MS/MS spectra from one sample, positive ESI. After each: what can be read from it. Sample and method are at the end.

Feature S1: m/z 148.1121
strong, > 25 %:
119.0731 [C8H9N+•]; 120.0807 [C8H10N+ (C2H4 lost)]; 148.1122 [C10H14N+ precursor]
weak, ≤ 25 %:
69.9423; 98.9787
Identity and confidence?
Likely formula C10H13N ([M+H]+, ion C10H14N+). Confidence 0.94. It comes off at 1091 s.

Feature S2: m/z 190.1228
strong, > 25 %:
148.1122 [C10H14N+ (C2H2O lost)]; 172.1122 [C12H14N+ (H2O lost)]; 190.1229 [C12H16NO+ precursor]
weak, ≤ 25 %:
119.0731 [C8H9N+•]; 120.0810 [C8H10N+ (C4H6O lost)]; 143.0733 [C10H9N+•]; 144.0809 [C10H10N+ (C2H6O lost)]
Annotation?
Likely formula C12H15NO ([M+H]+, ion C12H16NO+). Confidence 0.91. It comes off at 1090 s.

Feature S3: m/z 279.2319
strong, > 25 %:
67.0545 [C5H7+]; 81.0701 [C6H9+]; 95.0857 [C7H11+]; 149.0233; 279.2324 [C18H31O2+ precursor]
weak, ≤ 25 %:
55.0547 [C4H7+]; 69.0702 [C5H9+]; 72.0260; 79.0546 [C6H7+]; 91.0544 [C7H7+]; 93.0699 [C7H9+]; 109.1014 [C8H13+]; 123.1165 [C9H15+]; 137.1326 [C10H17+]; 151.1473; 174.8080; 187.0913; 195.1394; 261.2223 [C18H29O+ (H2O lost)]
Best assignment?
The ion is C18H31O2+. Confidence 1.00. It comes off at 1092 s.

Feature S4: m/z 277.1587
strong, > 25 %:
233.1327 [C18H17+ (C2H4O lost)]; 277.1591 [C20H21O+ precursor]
weak, ≤ 25 %:
53.0346; 124.9559; 158.1842; 168.2064; 203.0856 [C16H11+ (C4H10O lost)]; 205.1025 [C16H13+ (C4H8O lost)]; 218.1084; 219.1181 [C17H15+ (C3H6O lost)]; 259.1488 [C20H19+ (H2O lost)]
Which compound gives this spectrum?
The ion is C20H21O+. Confidence 1.00. It comes off at 1094 s.

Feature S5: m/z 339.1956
strong, > 25 %:
55.0547 [C4H7+]; 57.0702 [C4H9+]; 69.0700 [C5H9+]; 83.0856 [C6H11+]; 91.0544 [C7H7+]; 97.1010 [C7H13+]; 105.0701 [C8H9+]; 119.0858 [C9H11+]; 131.0856 [C10H11+]; 143.0859 [C11H11+]; 161.0963 [C11H13O+]; 304.3085; 322.3187; 339.1955 [C22H27O3+ precursor]
weak, ≤ 25 %:
67.0545 [C5H7+]; 70.0734; 81.0700 [C6H9+]; 95.0856 [C7H11+]; 107.0858 [C8H11+]; 117.0701 [C9H9+]; 145.1012 [C11H13+]; 163.1124 [C11H15O+]
Identity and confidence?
The ion is C22H27O3+. Another ion of the same compound would help confirm this. Confidence 0.92. It comes off at 1093 s.

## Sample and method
Organism or sample type: Camellia sinensis
Acquired on: Thermo Q-Exactive Focus
Sample metadata: material: dark tea leaves; treatment: Liubao tea; time: 4 years storage; factory: Guangxi Wuzhou Maosheng Tea Industry Co. Ltd
Project: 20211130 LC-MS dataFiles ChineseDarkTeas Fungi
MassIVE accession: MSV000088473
